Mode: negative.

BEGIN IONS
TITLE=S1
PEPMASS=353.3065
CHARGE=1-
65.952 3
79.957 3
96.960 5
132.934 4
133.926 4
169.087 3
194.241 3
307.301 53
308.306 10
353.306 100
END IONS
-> Composition C22H41O3-; not identified further. Class: Fatty Acyls. Confidence 0.99. Energy setting: 27.5.
Assigned peaks: m/z 353.306 C22H41O3- precursor; m/z 307.301 C21H39O- (CH2O2 lost); m/z 169.087 C9H13O3-

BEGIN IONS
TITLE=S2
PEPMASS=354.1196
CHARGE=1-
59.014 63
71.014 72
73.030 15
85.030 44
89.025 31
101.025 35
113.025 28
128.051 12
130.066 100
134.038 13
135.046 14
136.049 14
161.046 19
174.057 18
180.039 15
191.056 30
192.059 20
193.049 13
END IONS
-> Composition C16H20NO8-; not identified further. Confidence 0.99. Energy setting: 27.5.
Assigned peaks: m/z 192.059 C14H8O-•; m/z 191.056 C7H11O6-; m/z 174.057 C10H8NO2-; m/z 161.046 C6H9O5-; m/z 135.046 C8H7O2-; m/z 134.038 C8H6O2-•; m/z 130.066 C9H8N-; m/z 128.051 C9H6N-; m/z 113.025 C5H5O3-; m/z 101.025 C4H5O3-; m/z 89.025 C3H5O3-; m/z 85.030 C4H5O2-; m/z 73.030 C3H5O2-; m/z 71.014 C3H3O2-; m/z 59.014 C2H3O2-

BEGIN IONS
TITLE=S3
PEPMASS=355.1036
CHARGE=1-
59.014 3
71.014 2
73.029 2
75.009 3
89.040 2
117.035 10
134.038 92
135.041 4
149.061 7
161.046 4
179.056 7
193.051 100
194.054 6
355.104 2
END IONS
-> Feruloyl Hexoside, COc1cc(C=CC(=O)OC2OC(CO)C(O)C(O)C2O)ccc1O or a close isomer (C16H20O9, [M-H]-). Class: Cinnamic acids and derivatives. Confidence 0.91. Energy setting: 27.5.
Chance of each structure for C16H20O9 [M-H]-: Feruloyl Hexoside, COc1cc(C=CC(=O)OC2OC(CO)C(O)C(O)C2O)ccc1O (0.40); other (0.60)
Assigned peaks: m/z 355.104 C16H19O9- precursor; m/z 193.051 C10H9O4-; m/z 179.056 C6H11O6-; m/z 149.061 C9H9O2-; m/z 134.038 C8H6O2-•; m/z 117.035 C8H5O-

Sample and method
Species named by the depositors: Platycodon grandiflorus
Mass spectrometer: Q Exactive
Title: Reference metabolome of Platycodon grandiflorus, several tissues, redundant spectra removed
